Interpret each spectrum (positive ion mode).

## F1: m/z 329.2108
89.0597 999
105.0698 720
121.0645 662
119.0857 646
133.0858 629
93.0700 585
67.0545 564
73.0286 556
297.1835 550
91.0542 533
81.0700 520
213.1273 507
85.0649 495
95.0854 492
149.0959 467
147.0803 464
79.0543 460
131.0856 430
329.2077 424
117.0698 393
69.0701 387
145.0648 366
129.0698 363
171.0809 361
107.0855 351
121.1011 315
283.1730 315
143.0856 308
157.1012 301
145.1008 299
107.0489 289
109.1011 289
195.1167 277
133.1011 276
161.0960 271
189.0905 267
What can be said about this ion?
Ion C21H29O3+, likely [M+H]+ of C21H28O3; structure open. tR 280 s.
Fragment ions: 329.2077 = C21H29O3+ precursor | 297.1835 = C20H25O2+ | 213.1273 = C15H17O+ | 195.1167 = C15H15+ | 189.0905 = C12H13O2+ | 171.0809 = C12H11O+ | 161.0960 = C11H13O+ | 157.1012 = C12H13+ | 149.0959 = C10H13O+ | 147.0803 = C10H11O+ | 145.1008 = C11H13+ | 145.0648 = C10H9O+ | 143.0856 = C11H11+ | 133.1011 = C10H13+ | 131.0856 = C10H11+ | 129.0698 = C10H9+ | 121.1011 = C9H13+ | 121.0645 = C8H9O+ | 119.0857 = C9H11+ | 117.0698 = C9H9+ | 109.1011 = C8H13+ | 107.0855 = C8H11+ | 107.0489 = C7H7O+ | 105.0698 = C8H9+ | 95.0854 = C7H11+ | 93.0700 = C7H9+ | 91.0542 = C7H7+ | 85.0649 = C5H9O+ | 81.0700 = C6H9+ | 79.0543 = C6H7+ | 73.0286 = C3H5O2+ | 69.0701 = C5H9+ | 67.0545 = C5H7+
Ranked candidates for C21H28O3 [M+H]+: CCC=CCC=CC=C1C(=O)C=CC1CC=CCCCC(=O)OC 9% | not listed 91%

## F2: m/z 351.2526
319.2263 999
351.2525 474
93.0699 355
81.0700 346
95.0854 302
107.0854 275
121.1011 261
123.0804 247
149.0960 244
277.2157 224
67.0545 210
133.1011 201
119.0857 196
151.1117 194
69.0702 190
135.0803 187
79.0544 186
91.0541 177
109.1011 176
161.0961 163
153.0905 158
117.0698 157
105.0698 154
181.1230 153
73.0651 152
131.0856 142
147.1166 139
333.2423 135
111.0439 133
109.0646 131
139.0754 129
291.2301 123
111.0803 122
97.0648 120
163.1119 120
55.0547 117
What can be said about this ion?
The ion is C21H35O4+. tR 281 s.
Fragment ions: 351.2525 = C21H35O4+ precursor | 333.2423 = C21H33O3+ | 319.2263 = C20H31O3+ | 277.2157 = C18H29O2+ | 181.1230 = C11H17O2+ | 163.1119 = C11H15O+ | 161.0961 = C11H13O+ | 153.0905 = C9H13O2+ | 151.1117 = C10H15O+ | 149.0960 = C10H13O+ | 147.1166 = C11H15+ | 139.0754 = C8H11O2+ | 135.0803 = C9H11O+ | 133.1011 = C10H13+ | 131.0856 = C10H11+ | 123.0804 = C8H11O+ | 121.1011 = C9H13+ | 119.0857 = C9H11+ | 117.0698 = C9H9+ | 111.0803 = C7H11O+ | 111.0439 = C6H7O2+ | 109.1011 = C8H13+ | 109.0646 = C7H9O+ | 107.0854 = C8H11+ | 105.0698 = C8H9+ | 97.0648 = C6H9O+ | 95.0854 = C7H11+ | 93.0699 = C7H9+ | 91.0541 = C7H7+ | 81.0700 = C6H9+ | 79.0544 = C6H7+ | 73.0651 = C4H9O+ | 69.0702 = C5H9+ | 67.0545 = C5H7+ | 55.0547 = C4H7+

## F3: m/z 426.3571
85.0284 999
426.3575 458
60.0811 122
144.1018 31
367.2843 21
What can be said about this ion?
The ion is C25H48NO4+. tR 282 s.
Fragment ions: 426.3575 = C25H48NO4+ precursor | 85.0284 = C4H5O2+ | 60.0811 = C3H10N+

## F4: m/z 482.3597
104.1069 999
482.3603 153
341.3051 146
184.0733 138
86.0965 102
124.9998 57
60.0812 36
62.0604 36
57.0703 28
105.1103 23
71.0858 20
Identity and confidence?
[M+H]+ of LPC O-16:0, C24H52NO6P; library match, given at the level the spectrum supports. Branching and the place of the chain on the backbone are not determined. Class: ether lysophosphatidylcholine. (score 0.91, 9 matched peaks). tR 284 s.
Fragment ions: 482.3603 = C24H53NO6P+ precursor | 184.0733 = C5H15NO4P+ | 124.9998 = C2H6O4P+ | 104.1069 = C5H14NO+ | 86.0965 = C5H12N+ | 71.0858 = C5H11+ | 60.0812 = C3H10N+ | 57.0703 = C4H9+

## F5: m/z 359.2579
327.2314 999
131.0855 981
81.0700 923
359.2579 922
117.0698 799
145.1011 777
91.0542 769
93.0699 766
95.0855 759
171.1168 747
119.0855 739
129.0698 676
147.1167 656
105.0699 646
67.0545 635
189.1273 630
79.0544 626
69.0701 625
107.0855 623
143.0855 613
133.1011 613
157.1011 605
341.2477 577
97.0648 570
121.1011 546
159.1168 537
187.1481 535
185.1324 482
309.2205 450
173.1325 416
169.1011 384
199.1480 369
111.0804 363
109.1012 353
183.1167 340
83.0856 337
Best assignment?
The ion is C23H35O3+. tR 286 s.
Fragment ions: 359.2579 = C23H35O3+ precursor | 341.2477 = C23H33O2+ | 327.2314 = C22H31O2+ | 309.2205 = C22H29O+ | 199.1480 = C15H19+ | 189.1273 = C13H17O+ | 187.1481 = C14H19+ | 185.1324 = C14H17+ | 183.1167 = C14H15+ | 173.1325 = C13H17+ | 171.1168 = C13H15+ | 169.1011 = C13H13+ | 159.1168 = C12H15+ | 157.1011 = C12H13+ | 147.1167 = C11H15+ | 145.1011 = C11H13+ | 143.0855 = C11H11+ | 133.1011 = C10H13+ | 131.0855 = C10H11+ | 129.0698 = C10H9+ | 121.1011 = C9H13+ | 119.0855 = C9H11+ | 117.0698 = C9H9+ | 111.0804 = C7H11O+ | 109.1012 = C8H13+ | 107.0855 = C8H11+ | 105.0699 = C8H9+ | 97.0648 = C6H9O+ | 95.0855 = C7H11+ | 93.0699 = C7H9+ | 91.0542 = C7H7+ | 83.0856 = C6H11+ | 81.0700 = C6H9+ | 79.0544 = C6H7+ | 69.0701 = C5H9+ | 67.0545 = C5H7+

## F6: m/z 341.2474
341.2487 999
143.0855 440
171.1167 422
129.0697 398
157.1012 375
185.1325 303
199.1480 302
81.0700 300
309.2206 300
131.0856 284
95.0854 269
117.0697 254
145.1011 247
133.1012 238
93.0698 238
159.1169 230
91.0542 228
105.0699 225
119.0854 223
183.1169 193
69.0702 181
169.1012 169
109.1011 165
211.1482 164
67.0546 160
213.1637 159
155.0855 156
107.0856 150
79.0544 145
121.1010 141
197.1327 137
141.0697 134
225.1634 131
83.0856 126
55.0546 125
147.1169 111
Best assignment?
The ion is C23H33O2+. tR 288 s.
Fragment ions: 341.2487 = C23H33O2+ precursor | 309.2206 = C22H29O+ | 225.1634 = C17H21+ | 213.1637 = C16H21+ | 211.1482 = C16H19+ | 199.1480 = C15H19+ | 197.1327 = C15H17+ | 185.1325 = C14H17+ | 183.1169 = C14H15+ | 171.1167 = C13H15+ | 169.1012 = C13H13+ | 159.1169 = C12H15+ | 157.1012 = C12H13+ | 155.0855 = C12H11+ | 147.1169 = C11H15+ | 145.1011 = C11H13+ | 143.0855 = C11H11+ | 141.0697 = C11H9+ | 133.1012 = C10H13+ | 131.0856 = C10H11+ | 129.0697 = C10H9+ | 121.1010 = C9H13+ | 119.0854 = C9H11+ | 117.0697 = C9H9+ | 109.1011 = C8H13+ | 107.0856 = C8H11+ | 105.0699 = C8H9+ | 95.0854 = C7H11+ | 93.0698 = C7H9+ | 91.0542 = C7H7+ | 83.0856 = C6H11+ | 81.0700 = C6H9+ | 79.0544 = C6H7+ | 69.0702 = C5H9+ | 67.0546 = C5H7+ | 55.0546 = C4H7+

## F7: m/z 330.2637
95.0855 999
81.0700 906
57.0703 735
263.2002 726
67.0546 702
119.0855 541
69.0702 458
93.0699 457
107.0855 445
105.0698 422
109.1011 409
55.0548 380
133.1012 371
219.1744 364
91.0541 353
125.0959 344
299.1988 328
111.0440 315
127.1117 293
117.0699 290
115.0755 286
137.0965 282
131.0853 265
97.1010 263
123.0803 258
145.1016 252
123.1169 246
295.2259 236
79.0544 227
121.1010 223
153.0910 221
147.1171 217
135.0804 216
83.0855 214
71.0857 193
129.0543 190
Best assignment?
Ion formula probably C18H36NO4+. tR 290 s.
Fragment ions: 295.2259 = C18H31O3+ | 263.2002 = C17H27O2+ | 219.1744 = C15H23O+ | 153.0910 = C9H13O2+ | 147.1171 = C11H15+ | 145.1016 = C11H13+ | 137.0965 = C9H13O+ | 135.0804 = C9H11O+ | 133.1012 = C10H13+ | 131.0853 = C10H11+ | 129.0543 = C6H9O3+ | 127.1117 = C8H15O+ | 125.0959 = C8H13O+ | 123.1169 = C9H15+ | 123.0803 = C8H11O+ | 121.1010 = C9H13+ | 119.0855 = C9H11+ | 117.0699 = C9H9+ | 115.0755 = C6H11O2+ | 111.0440 = C6H7O2+ | 109.1011 = C8H13+ | 107.0855 = C8H11+ | 105.0698 = C8H9+ | 97.1010 = C7H13+ | 95.0855 = C7H11+ | 93.0699 = C7H9+ | 91.0541 = C7H7+ | 83.0855 = C6H11+ | 81.0700 = C6H9+ | 79.0544 = C6H7+ | 71.0857 = C5H11+ | 69.0702 = C5H9+ | 67.0546 = C5H7+ | 57.0703 = C4H9+ | 55.0548 = C4H7+

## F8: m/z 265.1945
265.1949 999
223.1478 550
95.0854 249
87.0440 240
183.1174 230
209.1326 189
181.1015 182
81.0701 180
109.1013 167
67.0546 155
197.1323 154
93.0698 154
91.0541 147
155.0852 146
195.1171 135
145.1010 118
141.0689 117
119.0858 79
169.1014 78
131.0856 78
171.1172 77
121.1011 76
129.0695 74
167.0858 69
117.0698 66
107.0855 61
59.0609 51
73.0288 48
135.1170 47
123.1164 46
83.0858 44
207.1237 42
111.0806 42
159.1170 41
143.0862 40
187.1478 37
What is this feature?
The ion is C20H25+. tR 290 s.
Fragment ions: 265.1949 = C20H25+ precursor | 223.1478 = C17H19+ | 209.1326 = C16H17+ | 197.1323 = C15H17+ | 195.1171 = C15H15+ | 187.1478 = C14H19+ | 183.1174 = C14H15+ | 181.1015 = C14H13+ | 171.1172 = C13H15+ | 169.1014 = C13H13+ | 167.0858 = C13H11+ | 159.1170 = C12H15+ | 155.0852 = C12H11+ | 145.1010 = C11H13+ | 143.0862 = C11H11+ | 141.0689 = C11H9+ | 135.1170 = C10H15+ | 131.0856 = C10H11+ | 129.0695 = C10H9+ | 123.1164 = C9H15+ | 121.1011 = C9H13+ | 119.0858 = C9H11+ | 117.0698 = C9H9+ | 109.1013 = C8H13+ | 107.0855 = C8H11+ | 95.0854 = C7H11+ | 93.0698 = C7H9+ | 91.0541 = C7H7+ | 83.0858 = C6H11+ | 81.0701 = C6H9+ | 67.0546 = C5H7+

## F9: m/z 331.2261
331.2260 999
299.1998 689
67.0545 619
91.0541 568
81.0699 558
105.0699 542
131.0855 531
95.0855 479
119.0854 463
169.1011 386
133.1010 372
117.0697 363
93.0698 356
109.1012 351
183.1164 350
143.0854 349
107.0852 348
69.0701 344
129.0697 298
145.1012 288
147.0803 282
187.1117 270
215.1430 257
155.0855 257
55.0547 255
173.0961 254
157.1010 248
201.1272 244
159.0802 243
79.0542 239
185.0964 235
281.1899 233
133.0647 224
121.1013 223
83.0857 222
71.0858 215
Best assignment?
The ion is C21H31O3+. tR 291 s.
Fragment ions: 331.2260 = C21H31O3+ precursor | 299.1998 = C20H27O2+ | 281.1899 = C20H25O+ | 215.1430 = C15H19O+ | 201.1272 = C14H17O+ | 187.1117 = C13H15O+ | 185.0964 = C13H13O+ | 183.1164 = C14H15+ | 173.0961 = C12H13O+ | 169.1011 = C13H13+ | 159.0802 = C11H11O+ | 157.1010 = C12H13+ | 155.0855 = C12H11+ | 147.0803 = C10H11O+ | 145.1012 = C11H13+ | 143.0854 = C11H11+ | 133.1010 = C10H13+ | 133.0647 = C9H9O+ | 131.0855 = C10H11+ | 129.0697 = C10H9+ | 121.1013 = C9H13+ | 119.0854 = C9H11+ | 117.0697 = C9H9+ | 109.1012 = C8H13+ | 107.0852 = C8H11+ | 105.0699 = C8H9+ | 95.0855 = C7H11+ | 93.0698 = C7H9+ | 91.0541 = C7H7+ | 83.0857 = C6H11+ | 81.0699 = C6H9+ | 79.0542 = C6H7+ | 71.0858 = C5H11+ | 69.0701 = C5H9+ | 67.0545 = C5H7+ | 55.0547 = C4H7+
Ranked candidates for C21H32O4 [M+H-H2O]+: Prostaglandin A2 methyl ester, CCCCCC(O)C=CC1C=CC(=O)C1CC=CCCCC(=O)OC 6% | CCCCCCC=CC1(O)C=CC(=O)C1=CCCCCCC(=O)OC 4% | not listed 90%

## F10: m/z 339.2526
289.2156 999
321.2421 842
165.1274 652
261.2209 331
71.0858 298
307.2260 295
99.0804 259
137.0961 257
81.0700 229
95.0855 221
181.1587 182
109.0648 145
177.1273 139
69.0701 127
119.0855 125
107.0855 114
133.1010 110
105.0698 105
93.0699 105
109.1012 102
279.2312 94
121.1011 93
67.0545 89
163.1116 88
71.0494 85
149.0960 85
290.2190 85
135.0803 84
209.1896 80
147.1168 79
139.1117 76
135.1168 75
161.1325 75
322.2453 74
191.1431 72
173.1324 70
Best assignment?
Ion C20H35O4+, likely [M+H]+ of C20H34O4; structure open. tR 292 s.
Fragment ions: 321.2421 = C20H33O3+ | 307.2260 = C19H31O3+ | 289.2156 = C19H29O2+ | 279.2312 = C18H31O2+ | 261.2209 = C18H29O+ | 209.1896 = C14H25O+ | 191.1431 = C13H19O+ | 181.1587 = C12H21O+ | 177.1273 = C12H17O+ | 173.1324 = C13H17+ | 165.1274 = C11H17O+ | 163.1116 = C11H15O+ | 161.1325 = C12H17+ | 149.0960 = C10H13O+ | 147.1168 = C11H15+ | 139.1117 = C9H15O+ | 137.0961 = C9H13O+ | 135.1168 = C10H15+ | 135.0803 = C9H11O+ | 133.1010 = C10H13+ | 121.1011 = C9H13+ | 119.0855 = C9H11+ | 109.1012 = C8H13+ | 109.0648 = C7H9O+ | 107.0855 = C8H11+ | 105.0698 = C8H9+ | 99.0804 = C6H11O+ | 95.0855 = C7H11+ | 93.0699 = C7H9+ | 81.0700 = C6H9+ | 71.0858 = C5H11+ | 71.0494 = C4H7O+ | 69.0701 = C5H9+ | 67.0545 = C5H7+

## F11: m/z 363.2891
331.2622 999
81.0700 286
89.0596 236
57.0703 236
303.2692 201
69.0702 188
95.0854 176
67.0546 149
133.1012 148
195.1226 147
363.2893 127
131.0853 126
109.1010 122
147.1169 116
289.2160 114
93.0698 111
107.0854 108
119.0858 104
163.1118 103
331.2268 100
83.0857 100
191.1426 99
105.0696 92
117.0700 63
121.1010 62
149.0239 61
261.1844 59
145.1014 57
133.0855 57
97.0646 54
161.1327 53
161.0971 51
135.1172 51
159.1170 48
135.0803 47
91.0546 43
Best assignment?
The ion is C23H39O3+. tR 292 s.
Fragment ions: 363.2893 = C23H39O3+ precursor | 331.2622 = C22H35O2+ | 303.2692 = C21H35O+ | 289.2160 = C19H29O2+ | 261.1844 = C17H25O2+ | 191.1426 = C13H19O+ | 163.1118 = C11H15O+ | 161.1327 = C12H17+ | 159.1170 = C12H15+ | 147.1169 = C11H15+ | 145.1014 = C11H13+ | 135.1172 = C10H15+ | 135.0803 = C9H11O+ | 133.1012 = C10H13+ | 131.0853 = C10H11+ | 121.1010 = C9H13+ | 119.0858 = C9H11+ | 117.0700 = C9H9+ | 109.1010 = C8H13+ | 107.0854 = C8H11+ | 105.0696 = C8H9+ | 97.0646 = C6H9O+ | 95.0854 = C7H11+ | 93.0698 = C7H9+ | 91.0546 = C7H7+ | 83.0857 = C6H11+ | 81.0700 = C6H9+ | 69.0702 = C5H9+ | 67.0546 = C5H7+ | 57.0703 = C4H9+

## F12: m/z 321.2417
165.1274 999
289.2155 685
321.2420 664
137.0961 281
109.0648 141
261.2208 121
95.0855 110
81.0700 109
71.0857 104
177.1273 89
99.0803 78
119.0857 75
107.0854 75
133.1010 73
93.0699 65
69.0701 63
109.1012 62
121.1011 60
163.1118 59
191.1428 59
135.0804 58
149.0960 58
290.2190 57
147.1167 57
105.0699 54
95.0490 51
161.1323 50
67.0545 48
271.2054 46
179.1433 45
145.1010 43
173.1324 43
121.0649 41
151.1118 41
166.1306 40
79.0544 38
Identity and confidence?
The ion is C20H33O3+. tR 292 s.
Fragment ions: 321.2420 = C20H33O3+ precursor | 289.2155 = C19H29O2+ | 271.2054 = C19H27O+ | 261.2208 = C18H29O+ | 191.1428 = C13H19O+ | 179.1433 = C12H19O+ | 177.1273 = C12H17O+ | 173.1324 = C13H17+ | 165.1274 = C11H17O+ | 163.1118 = C11H15O+ | 161.1323 = C12H17+ | 151.1118 = C10H15O+ | 149.0960 = C10H13O+ | 147.1167 = C11H15+ | 145.1010 = C11H13+ | 137.0961 = C9H13O+ | 135.0804 = C9H11O+ | 133.1010 = C10H13+ | 121.1011 = C9H13+ | 121.0649 = C8H9O+ | 119.0857 = C9H11+ | 109.1012 = C8H13+ | 109.0648 = C7H9O+ | 107.0854 = C8H11+ | 105.0699 = C8H9+ | 99.0803 = C6H11O+ | 95.0855 = C7H11+ | 95.0490 = C6H7O+ | 93.0699 = C7H9+ | 81.0700 = C6H9+ | 71.0857 = C5H11+ | 69.0701 = C5H9+ | 67.0545 = C5H7+

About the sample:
Source given for the study: environmental samples
Acquired on: Q Exactive
Preparation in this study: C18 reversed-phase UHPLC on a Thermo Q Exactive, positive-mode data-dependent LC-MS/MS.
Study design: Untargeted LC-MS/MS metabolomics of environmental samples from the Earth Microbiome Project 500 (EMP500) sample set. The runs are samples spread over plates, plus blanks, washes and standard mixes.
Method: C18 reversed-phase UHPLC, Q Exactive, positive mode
Data set: EMP 500 Metabolomics
